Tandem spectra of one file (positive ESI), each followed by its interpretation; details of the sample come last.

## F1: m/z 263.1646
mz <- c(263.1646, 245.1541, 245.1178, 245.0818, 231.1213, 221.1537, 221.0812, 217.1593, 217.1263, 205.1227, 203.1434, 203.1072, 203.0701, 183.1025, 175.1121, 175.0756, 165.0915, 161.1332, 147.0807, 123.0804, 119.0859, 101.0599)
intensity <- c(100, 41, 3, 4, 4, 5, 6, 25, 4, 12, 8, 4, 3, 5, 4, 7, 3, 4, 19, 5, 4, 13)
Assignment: The ion is C16H23O3+. RT = 369 s.
Annotated peaks: 101.0599: C5H9O2+; 119.0859: C9H11+; 123.0804: C8H11O+; 147.0807: C10H11O+; 161.1332: C12H17+; 165.0915: C10H13O2+; 175.0756: C11H11O2+; 175.1121: C12H15O+; 183.1025: C10H15O3+; 203.1072: C13H15O2+; 203.1434: C14H19O+; 205.1227: C13H17O2+; 217.1593: C15H21O+; 221.1537: C14H21O2+; 245.1541: C16H21O2+; 263.1646: precursor

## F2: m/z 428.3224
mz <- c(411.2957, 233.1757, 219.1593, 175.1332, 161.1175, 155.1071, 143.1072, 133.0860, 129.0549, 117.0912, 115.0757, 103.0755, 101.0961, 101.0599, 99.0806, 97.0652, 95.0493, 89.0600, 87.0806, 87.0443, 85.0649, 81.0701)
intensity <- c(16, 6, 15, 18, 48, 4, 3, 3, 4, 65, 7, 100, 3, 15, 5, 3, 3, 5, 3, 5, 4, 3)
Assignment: C20H46NO8+; most likely C20H42O8 as [M+NH4]+. No structure assigned. RT = 382 s.
Annotated peaks: 87.0443: C4H7O2+; 89.0600: C4H9O2+; 99.0806: C6H11O+; 101.0599: C5H9O2+; 103.0755: C5H11O2+; 115.0757: C6H11O2+; 117.0912: C6H13O2+; 129.0549: C6H9O3+; 161.1175: C8H17O3+; 175.1332: C9H19O3+; 219.1593: C11H23O4+; 233.1757: C12H25O4+; 411.2957: C20H43O8+

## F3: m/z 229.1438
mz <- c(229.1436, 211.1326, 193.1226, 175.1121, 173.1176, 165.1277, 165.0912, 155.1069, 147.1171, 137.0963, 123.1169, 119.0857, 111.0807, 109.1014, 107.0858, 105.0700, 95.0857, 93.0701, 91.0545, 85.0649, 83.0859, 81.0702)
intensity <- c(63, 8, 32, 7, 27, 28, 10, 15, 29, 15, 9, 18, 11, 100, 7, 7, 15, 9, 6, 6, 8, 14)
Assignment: C12H21O4+; most likely C12H20O4 as [M+H]+. No structure assigned. RT = 385 s.
Annotated peaks: 81.0702: C6H9+; 83.0859: C6H11+; 85.0649: C5H9O+; 91.0545: C7H7+; 93.0701: C7H9+; 95.0857: C7H11+; 105.0700: C8H9+; 107.0858: C8H11+; 109.1014: C8H13+; 111.0807: C7H11O+; 119.0857: C9H11+; 123.1169: C9H15+; 137.0963: C9H13O+; 147.1171: C11H15+; 155.1069: C9H15O2+; 165.0912: C10H13O2+; 165.1277: C11H17O+; 173.1176: C9H17O3+; 175.1121: C12H15O+; 193.1226: C12H17O2+; 211.1326: C12H19O3+; 229.1436: precursor

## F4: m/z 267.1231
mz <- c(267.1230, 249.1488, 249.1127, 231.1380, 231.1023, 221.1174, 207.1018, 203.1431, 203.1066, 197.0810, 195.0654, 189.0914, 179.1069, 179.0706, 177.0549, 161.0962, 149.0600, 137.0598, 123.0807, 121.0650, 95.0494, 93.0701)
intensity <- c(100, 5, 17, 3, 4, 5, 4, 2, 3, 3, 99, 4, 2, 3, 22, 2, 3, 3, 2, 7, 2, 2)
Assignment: The ion is C14H19O5+. RT = 360 s.
Annotated peaks: 121.0650: C8H9O+; 177.0549: C10H9O3+; 189.0914: C12H13O2+; 195.0654: C10H11O4+; 207.1018: C12H15O3+; 221.1174: C13H17O3+; 249.1127: C14H17O4+; 267.1230: precursor

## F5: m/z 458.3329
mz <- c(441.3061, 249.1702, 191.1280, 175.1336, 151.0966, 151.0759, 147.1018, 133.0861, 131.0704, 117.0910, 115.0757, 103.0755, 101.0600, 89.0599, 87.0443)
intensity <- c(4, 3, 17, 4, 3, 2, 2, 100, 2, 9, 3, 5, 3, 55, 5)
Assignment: C21H48NO9+; most likely C21H44O9 as [M+NH4]+. No structure assigned. Likely class: Organooxygen compounds. RT = 362 s.
Chance of each structure for C21H44O9 [M+NH4]+: CC(CO)OCC(C)OCC(C)OCC(C)OCC(C)OCCOCCOCCO (in silico) 0.09; CC(O)COC(C)COC(C)COC(C)COC(C)COCCOCCOCCO (in silico) 0.04; none of these 0.87
Annotated peaks: 87.0443: C4H7O2+; 89.0599: C4H9O2+; 103.0755: C5H11O2+; 117.0910: C6H13O2+; 133.0861: C6H13O3+; 175.1336: C9H19O3+; 191.1280: C9H19O4+; 441.3061: C21H45O9+

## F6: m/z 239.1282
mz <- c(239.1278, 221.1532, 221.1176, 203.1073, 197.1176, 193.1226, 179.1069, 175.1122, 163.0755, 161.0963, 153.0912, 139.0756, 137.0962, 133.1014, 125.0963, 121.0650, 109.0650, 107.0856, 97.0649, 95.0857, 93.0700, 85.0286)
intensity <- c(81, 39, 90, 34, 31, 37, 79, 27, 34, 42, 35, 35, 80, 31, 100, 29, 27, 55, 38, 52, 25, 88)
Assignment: C13H19O4+; most likely C13H18O4 as [M+H]+. No structure assigned. RT = 379 s.
Annotated peaks: 85.0286: C4H5O2+; 93.0700: C7H9+; 95.0857: C7H11+; 97.0649: C6H9O+; 107.0856: C8H11+; 109.0650: C7H9O+; 121.0650: C8H9O+; 125.0963: C8H13O+; 133.1014: C10H13+; 137.0962: C9H13O+; 139.0756: C8H11O2+; 153.0912: C9H13O2+; 161.0963: C11H13O+; 163.0755: C10H11O2+; 175.1122: C12H15O+; 179.1069: C11H15O2+; 193.1226: C12H17O2+; 197.1176: C11H17O3+; 203.1073: C13H15O2+; 221.1176: C13H17O3+; 239.1278: precursor

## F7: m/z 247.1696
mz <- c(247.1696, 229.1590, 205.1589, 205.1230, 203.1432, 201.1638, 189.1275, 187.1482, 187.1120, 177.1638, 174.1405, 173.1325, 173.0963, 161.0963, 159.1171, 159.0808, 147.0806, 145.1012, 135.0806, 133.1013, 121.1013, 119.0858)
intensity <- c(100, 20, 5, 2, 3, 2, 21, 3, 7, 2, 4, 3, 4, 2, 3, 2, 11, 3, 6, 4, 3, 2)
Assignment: The ion is C16H23O2+. RT = 387 s.
Annotated peaks: 119.0858: C9H11+; 121.1013: C9H13+; 133.1013: C10H13+; 135.0806: C9H11O+; 145.1012: C11H13+; 147.0806: C10H11O+; 159.0808: C11H11O+; 159.1171: C12H15+; 161.0963: C11H13O+; 173.0963: C12H13O+; 173.1325: C13H17+; 174.1405: C13H18+•; 177.1638: C13H21+; 187.1120: C13H15O+; 187.1482: C14H19+; 189.1275: C13H17O+; 201.1638: C15H21+; 203.1432: C14H19O+; 205.1230: C13H17O2+; 205.1589: C14H21O+; 229.1590: C16H21O+; 247.1696: precursor

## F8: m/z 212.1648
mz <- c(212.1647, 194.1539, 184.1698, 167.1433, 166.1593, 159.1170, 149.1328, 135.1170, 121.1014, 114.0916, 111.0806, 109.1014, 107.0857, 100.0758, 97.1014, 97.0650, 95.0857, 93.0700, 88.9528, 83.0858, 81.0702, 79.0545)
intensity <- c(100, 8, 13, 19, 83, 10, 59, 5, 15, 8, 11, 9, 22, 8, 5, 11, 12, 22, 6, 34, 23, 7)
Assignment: The ion is C12H22NO2+. RT = 398 s.
Annotated peaks: 79.0545: C6H7+; 81.0702: C6H9+; 83.0858: C6H11+; 93.0700: C7H9+; 95.0857: C7H11+; 97.0650: C6H9O+; 97.1014: C7H13+; 100.0758: C5H10NO+; 107.0857: C8H11+; 109.1014: C8H13+; 111.0806: C7H11O+; 114.0916: C6H12NO+; 121.1014: C9H13+; 135.1170: C10H15+; 149.1328: C11H17+; 159.1170: C12H15+; 166.1593: C11H20N+; 167.1433: C11H19O+; 184.1698: C11H22NO+; 194.1539: C12H20NO+; 212.1647: precursor

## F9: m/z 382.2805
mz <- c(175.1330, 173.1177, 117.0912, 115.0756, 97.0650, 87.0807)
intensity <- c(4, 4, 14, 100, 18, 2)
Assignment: C18H40NO7+; most likely C18H36O7 as [M+NH4]+. No structure assigned. RT = 386 s.
Chance of each structure for C18H36O7 [M+NH4]+: CC(O)COC(C)COC(C)COC(C)COC(C)COCC1CO1 (in silico) 0.07; CC(O)COC(C)COCC(C)OCC(C)OCC1COC(C)(C)O1 0.04; CC(=O)COCC(C)OCC(C)OCC(C)OCC(C)OCC(C)O (in silico) 0.03; none of these 0.86
Annotated peaks: 97.0650: C6H9O+; 115.0756: C6H11O2+; 117.0912: C6H13O2+; 175.1330: C9H19O3+

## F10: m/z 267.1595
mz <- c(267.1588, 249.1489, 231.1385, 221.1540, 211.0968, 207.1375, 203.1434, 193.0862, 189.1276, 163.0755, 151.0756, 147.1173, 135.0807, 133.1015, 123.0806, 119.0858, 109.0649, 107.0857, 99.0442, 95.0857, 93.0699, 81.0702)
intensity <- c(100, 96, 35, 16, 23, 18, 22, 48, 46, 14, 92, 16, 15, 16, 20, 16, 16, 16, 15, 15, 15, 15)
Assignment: The ion is C15H23O4+. RT = 388 s.
Annotated peaks: 81.0702: C6H9+; 93.0699: C7H9+; 95.0857: C7H11+; 99.0442: C5H7O2+; 107.0857: C8H11+; 109.0649: C7H9O+; 119.0858: C9H11+; 123.0806: C8H11O+; 133.1015: C10H13+; 135.0807: C9H11O+; 147.1173: C11H15+; 151.0756: C9H11O2+; 163.0755: C10H11O2+; 189.1276: C13H17O+; 193.0862: C11H13O3+; 203.1434: C14H19O+; 207.1375: C13H19O2+; 211.0968: C11H15O4+; 221.1540: C14H21O2+; 231.1385: C15H19O2+; 249.1489: C15H21O3+; 267.1588: precursor

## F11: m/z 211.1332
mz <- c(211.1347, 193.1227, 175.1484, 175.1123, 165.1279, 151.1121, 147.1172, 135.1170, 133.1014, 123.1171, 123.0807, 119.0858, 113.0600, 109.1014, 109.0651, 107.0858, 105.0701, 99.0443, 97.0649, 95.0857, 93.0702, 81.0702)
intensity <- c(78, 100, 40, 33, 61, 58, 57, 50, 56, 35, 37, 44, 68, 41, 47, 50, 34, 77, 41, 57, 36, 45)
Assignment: C12H19O3+; most likely C12H18O3 as [M+H]+. No structure assigned. RT = 366 s.
Annotated peaks: 81.0702: C6H9+; 93.0702: C7H9+; 95.0857: C7H11+; 97.0649: C6H9O+; 99.0443: C5H7O2+; 105.0701: C8H9+; 107.0858: C8H11+; 109.0651: C7H9O+; 109.1014: C8H13+; 113.0600: C6H9O2+; 119.0858: C9H11+; 123.0807: C8H11O+; 123.1171: C9H15+; 133.1014: C10H13+; 135.1170: C10H15+; 147.1172: C11H15+; 151.1121: C10H15O+; 165.1279: C11H17O+; 175.1123: C12H15O+; 193.1227: C12H17O2+; 211.1347: precursor

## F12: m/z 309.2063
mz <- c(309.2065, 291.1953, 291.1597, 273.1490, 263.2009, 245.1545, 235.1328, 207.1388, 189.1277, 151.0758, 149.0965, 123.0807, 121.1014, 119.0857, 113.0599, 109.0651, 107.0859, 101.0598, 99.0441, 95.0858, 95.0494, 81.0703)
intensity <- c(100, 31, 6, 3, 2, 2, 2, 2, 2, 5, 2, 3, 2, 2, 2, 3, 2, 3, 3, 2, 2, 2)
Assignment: The ion is C18H29O4+. RT = 378 s.
Annotated peaks: 81.0703: C6H9+; 95.0494: C6H7O+; 95.0858: C7H11+; 99.0441: C5H7O2+; 101.0598: C5H9O2+; 107.0859: C8H11+; 109.0651: C7H9O+; 113.0599: C6H9O2+; 119.0857: C9H11+; 121.1014: C9H13+; 123.0807: C8H11O+; 149.0965: C10H13O+; 151.0758: C9H11O2+; 189.1277: C13H17O+; 207.1388: C13H19O2+; 235.1328: C14H19O3+; 245.1545: C16H21O2+; 263.2009: C17H27O2+; 291.1953: C18H27O3+; 309.2065: precursor

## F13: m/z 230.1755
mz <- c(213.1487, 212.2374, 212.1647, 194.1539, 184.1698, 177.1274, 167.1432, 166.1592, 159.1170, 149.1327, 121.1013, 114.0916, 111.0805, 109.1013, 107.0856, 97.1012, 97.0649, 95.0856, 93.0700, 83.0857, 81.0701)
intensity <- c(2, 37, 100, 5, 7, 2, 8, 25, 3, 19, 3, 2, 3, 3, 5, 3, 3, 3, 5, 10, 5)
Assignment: C12H24NO3+; most likely C12H23NO3 as [M+H]+. No structure assigned. RT = 399 s.
Chance of each structure for C12H23NO3 [M+H]+: 12-amino-12-oxododecanoic acid, NC(=O)CCCCCCCCCCC(=O)O (in silico) 0.21; none of these 0.79
Annotated peaks: 81.0701: C6H9+; 83.0857: C6H11+; 93.0700: C7H9+; 107.0856: C8H11+; 149.1327: C11H17+; 166.1592: C11H20N+; 167.1432: C11H19O+; 184.1698: C11H22NO+; 194.1539: C12H20NO+; 212.1647: C12H22NO2+

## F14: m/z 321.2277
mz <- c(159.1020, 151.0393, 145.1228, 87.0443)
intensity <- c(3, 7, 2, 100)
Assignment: C16H33O6+; most likely C16H32O6 as [M+H]+. No structure assigned. RT = 369 s.
Annotated peaks: 87.0443: C4H7O2+

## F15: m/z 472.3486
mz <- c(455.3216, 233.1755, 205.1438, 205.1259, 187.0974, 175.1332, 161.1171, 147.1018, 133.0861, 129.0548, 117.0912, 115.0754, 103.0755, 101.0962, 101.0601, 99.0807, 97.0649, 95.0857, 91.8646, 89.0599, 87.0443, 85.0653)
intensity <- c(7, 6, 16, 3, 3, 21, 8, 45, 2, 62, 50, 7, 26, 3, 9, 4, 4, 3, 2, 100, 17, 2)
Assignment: C22H50NO9+; most likely C22H46O9 as [M+NH4]+. No structure assigned. RT = 391 s.
Chance of each structure for C22H46O9 [M+NH4]+: OCCCOCCCOCCCOCCCOCCCOCCCOCCOCCO (in silico) 0.09; CC(CO)OCC(C)OCC(C)OCC(C)OCC(C)OCC(C)OCCOCCO (in silico) 0.03; none of these 0.88
Annotated peaks: 87.0443: C4H7O2+; 89.0599: C4H9O2+; 101.0601: C5H9O2+; 103.0755: C5H11O2+; 115.0754: C6H11O2+; 117.0912: C6H13O2+; 129.0548: C6H9O3+; 147.1018: C7H15O3+; 161.1171: C8H17O3+; 175.1332: C9H19O3+; 205.1438: C10H21O4+; 233.1755: C12H25O4+; 455.3216: C22H47O9+

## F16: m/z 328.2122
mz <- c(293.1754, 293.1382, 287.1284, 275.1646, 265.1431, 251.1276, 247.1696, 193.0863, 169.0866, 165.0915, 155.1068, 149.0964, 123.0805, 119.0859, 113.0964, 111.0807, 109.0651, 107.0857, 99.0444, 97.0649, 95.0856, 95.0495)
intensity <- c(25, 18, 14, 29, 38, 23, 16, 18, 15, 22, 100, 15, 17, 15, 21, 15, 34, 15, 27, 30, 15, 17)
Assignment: C17H30NO5+; most likely C17H26O5 as [M+NH4]+. No structure assigned. RT = 395 s.
Annotated peaks: 95.0495: C6H7O+; 95.0856: C7H11+; 97.0649: C6H9O+; 99.0444: C5H7O2+; 107.0857: C8H11+; 109.0651: C7H9O+; 111.0807: C7H11O+; 113.0964: C7H13O+; 119.0859: C9H11+; 123.0805: C8H11O+; 149.0964: C10H13O+; 155.1068: C9H15O2+; 165.0915: C10H13O2+; 169.0866: C9H13O3+; 247.1696: C16H23O2+; 251.1276: C14H19O4+; 265.1431: C15H21O4+; 275.1646: C17H23O3+; 293.1754: C17H25O4+

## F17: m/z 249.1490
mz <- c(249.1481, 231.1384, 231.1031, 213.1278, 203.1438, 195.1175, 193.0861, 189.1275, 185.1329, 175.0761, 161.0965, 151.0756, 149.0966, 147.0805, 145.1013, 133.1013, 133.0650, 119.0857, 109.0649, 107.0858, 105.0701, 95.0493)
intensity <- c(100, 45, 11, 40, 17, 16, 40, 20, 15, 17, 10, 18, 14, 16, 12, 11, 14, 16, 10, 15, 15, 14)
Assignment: The ion is C15H21O3+. RT = 394 s.
Annotated peaks: 95.0493: C6H7O+; 105.0701: C8H9+; 107.0858: C8H11+; 109.0649: C7H9O+; 119.0857: C9H11+; 133.0650: C9H9O+; 133.1013: C10H13+; 145.1013: C11H13+; 147.0805: C10H11O+; 149.0966: C10H13O+; 151.0756: C9H11O2+; 161.0965: C11H13O+; 175.0761: C11H11O2+; 185.1329: C14H17+; 189.1275: C13H17O+; 193.0861: C11H13O3+; 195.1175: C15H15+; 203.1438: C14H19O+; 213.1278: C15H17O+; 231.1384: C15H19O2+; 249.1481: precursor

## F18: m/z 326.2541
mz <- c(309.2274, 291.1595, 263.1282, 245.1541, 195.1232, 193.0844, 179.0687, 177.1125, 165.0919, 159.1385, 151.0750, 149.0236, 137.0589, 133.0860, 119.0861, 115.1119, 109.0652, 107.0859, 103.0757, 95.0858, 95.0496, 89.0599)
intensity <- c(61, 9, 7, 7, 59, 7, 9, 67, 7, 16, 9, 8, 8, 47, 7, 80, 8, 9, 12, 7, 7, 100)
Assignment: C15H36NO6+; most likely C15H32O6 as [M+NH4]+. No structure assigned. RT = 400 s.
Chance of each structure for C15H32O6 [M+NH4]+: CCCCOCC(C)OCCOCCOCCOCCO 0.25; CCCCOCCCOCCOCCOCCOCCO (in silico) 0.09; none of these 0.66
Annotated peaks: 89.0599: C4H9O2+; 95.0496: C6H7O+; 95.0858: C7H11+; 103.0757: C5H11O2+; 107.0859: C8H11+; 109.0652: C7H9O+; 115.1119: C7H15O+; 119.0861: C9H11+; 133.0860: C6H13O3+; 137.0589: C8H9O2+; 151.0750: C9H11O2+; 159.1385: C9H19O2+; 165.0919: C10H13O2+; 177.1125: C8H17O4+; 195.1232: C8H19O5+; 309.2274: C15H33O6+

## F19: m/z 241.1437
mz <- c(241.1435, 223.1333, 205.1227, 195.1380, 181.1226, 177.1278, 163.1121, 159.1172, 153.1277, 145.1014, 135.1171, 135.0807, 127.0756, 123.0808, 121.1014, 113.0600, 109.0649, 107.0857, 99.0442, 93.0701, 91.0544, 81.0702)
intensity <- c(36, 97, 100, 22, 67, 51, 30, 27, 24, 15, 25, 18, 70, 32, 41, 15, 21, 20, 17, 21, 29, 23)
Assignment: The ion is C13H21O4+. RT = 375 s.
Annotated peaks: 81.0702: C6H9+; 91.0544: C7H7+; 93.0701: C7H9+; 99.0442: C5H7O2+; 107.0857: C8H11+; 109.0649: C7H9O+; 113.0600: C6H9O2+; 121.1014: C9H13+; 123.0808: C8H11O+; 127.0756: C7H11O2+; 135.0807: C9H11O+; 135.1171: C10H15+; 145.1014: C11H13+; 153.1277: C10H17O+; 159.1172: C12H15+; 163.1121: C11H15O+; 177.1278: C12H17O+; 181.1226: C11H17O2+; 195.1380: C12H19O2+; 205.1227: C13H17O2+; 223.1333: C13H19O3+; 241.1435: precursor

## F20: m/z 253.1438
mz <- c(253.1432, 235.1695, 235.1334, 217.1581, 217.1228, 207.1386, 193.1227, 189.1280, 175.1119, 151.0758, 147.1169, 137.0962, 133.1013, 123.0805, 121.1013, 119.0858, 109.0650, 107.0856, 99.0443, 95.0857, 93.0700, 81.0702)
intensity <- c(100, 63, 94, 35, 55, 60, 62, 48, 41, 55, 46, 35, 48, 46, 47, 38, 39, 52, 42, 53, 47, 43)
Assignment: The ion is C14H21O4+. RT = 396 s.
Annotated peaks: 81.0702: C6H9+; 93.0700: C7H9+; 95.0857: C7H11+; 99.0443: C5H7O2+; 107.0856: C8H11+; 109.0650: C7H9O+; 119.0858: C9H11+; 121.1013: C9H13+; 123.0805: C8H11O+; 133.1013: C10H13+; 137.0962: C9H13O+; 147.1169: C11H15+; 151.0758: C9H11O2+; 175.1119: C12H15O+; 189.1280: C13H17O+; 193.1227: C12H17O2+; 207.1386: C13H19O2+; 217.1228: C14H17O2+; 235.1334: C14H19O3+; 253.1432: precursor

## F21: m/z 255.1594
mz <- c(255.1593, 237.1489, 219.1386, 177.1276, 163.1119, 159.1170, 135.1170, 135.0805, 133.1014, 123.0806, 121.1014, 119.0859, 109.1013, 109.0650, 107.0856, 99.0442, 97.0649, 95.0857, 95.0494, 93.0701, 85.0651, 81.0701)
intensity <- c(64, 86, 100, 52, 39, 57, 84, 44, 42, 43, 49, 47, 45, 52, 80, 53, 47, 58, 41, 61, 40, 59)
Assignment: C14H23O4+; most likely C14H22O4 as [M+H]+. No structure assigned. RT = 390 s.
Annotated peaks: 81.0701: C6H9+; 85.0651: C5H9O+; 93.0701: C7H9+; 95.0494: C6H7O+; 95.0857: C7H11+; 97.0649: C6H9O+; 99.0442: C5H7O2+; 107.0856: C8H11+; 109.0650: C7H9O+; 109.1013: C8H13+; 119.0859: C9H11+; 121.1014: C9H13+; 123.0806: C8H11O+; 133.1014: C10H13+; 135.0805: C9H11O+; 135.1170: C10H15+; 159.1170: C12H15+; 163.1119: C11H15O+; 177.1276: C12H17O+; 219.1386: C14H19O2+; 237.1489: C14H21O3+; 255.1593: precursor

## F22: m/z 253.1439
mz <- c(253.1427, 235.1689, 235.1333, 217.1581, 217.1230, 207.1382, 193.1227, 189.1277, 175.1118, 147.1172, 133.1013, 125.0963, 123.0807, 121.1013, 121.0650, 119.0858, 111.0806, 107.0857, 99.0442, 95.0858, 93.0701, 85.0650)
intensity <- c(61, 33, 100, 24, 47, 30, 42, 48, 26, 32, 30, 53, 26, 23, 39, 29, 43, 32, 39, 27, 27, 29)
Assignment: C14H21O4+; most likely C14H20O4 as [M+H]+. No structure assigned. RT = 361 s.
Annotated peaks: 85.0650: C5H9O+; 93.0701: C7H9+; 95.0858: C7H11+; 99.0442: C5H7O2+; 107.0857: C8H11+; 111.0806: C7H11O+; 119.0858: C9H11+; 121.0650: C8H9O+; 121.1013: C9H13+; 123.0807: C8H11O+; 125.0963: C8H13O+; 133.1013: C10H13+; 147.1172: C11H15+; 175.1118: C12H15O+; 189.1277: C13H17O+; 193.1227: C12H17O2+; 207.1382: C13H19O2+; 217.1230: C14H17O2+; 235.1333: C14H19O3+; 253.1427: precursor

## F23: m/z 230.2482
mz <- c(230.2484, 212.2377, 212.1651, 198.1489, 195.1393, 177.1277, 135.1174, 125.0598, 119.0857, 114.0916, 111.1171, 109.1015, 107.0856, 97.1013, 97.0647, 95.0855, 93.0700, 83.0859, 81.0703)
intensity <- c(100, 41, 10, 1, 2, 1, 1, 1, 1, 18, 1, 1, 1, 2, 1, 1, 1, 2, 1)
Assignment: C14H32NO+; most likely C14H31NO as [M+H]+. No structure assigned. RT = 372 s.
Annotated peaks: 83.0859: C6H11+; 97.1013: C7H13+; 212.2377: C14H30N+; 230.2484: precursor

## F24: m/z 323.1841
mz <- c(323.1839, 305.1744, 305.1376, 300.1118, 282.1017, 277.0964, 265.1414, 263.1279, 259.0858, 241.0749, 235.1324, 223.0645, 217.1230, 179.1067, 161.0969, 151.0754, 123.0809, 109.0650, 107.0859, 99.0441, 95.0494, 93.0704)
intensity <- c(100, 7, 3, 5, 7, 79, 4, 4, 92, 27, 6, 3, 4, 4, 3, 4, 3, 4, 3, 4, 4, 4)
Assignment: No confident match or formula. RT = 374 s

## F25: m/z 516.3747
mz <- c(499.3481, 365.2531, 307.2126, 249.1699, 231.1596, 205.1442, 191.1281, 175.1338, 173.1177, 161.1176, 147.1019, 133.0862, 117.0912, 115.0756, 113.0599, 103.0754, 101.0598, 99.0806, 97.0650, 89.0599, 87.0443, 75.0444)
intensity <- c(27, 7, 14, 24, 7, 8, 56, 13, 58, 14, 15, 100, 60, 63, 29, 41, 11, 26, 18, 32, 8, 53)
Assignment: C24H54NO10+; most likely C24H50O10 as [M+NH4]+. No structure assigned. RT = 387 s.
Annotated peaks: 75.0444: C3H7O2+; 87.0443: C4H7O2+; 89.0599: C4H9O2+; 97.0650: C6H9O+; 99.0806: C6H11O+; 101.0598: C5H9O2+; 103.0754: C5H11O2+; 113.0599: C6H9O2+; 115.0756: C6H11O2+; 117.0912: C6H13O2+; 133.0862: C6H13O3+; 147.1019: C7H15O3+; 161.1176: C8H17O3+; 173.1177: C9H17O3+; 175.1338: C9H19O3+; 191.1281: C9H19O4+; 205.1442: C10H21O4+; 231.1596: C12H23O4+; 249.1699: C12H25O5+; 499.3481: C24H51O10+

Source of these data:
Source given for the study: environmental samples
Acquired on: Q Exactive
Material: aerosol filter extract
Project: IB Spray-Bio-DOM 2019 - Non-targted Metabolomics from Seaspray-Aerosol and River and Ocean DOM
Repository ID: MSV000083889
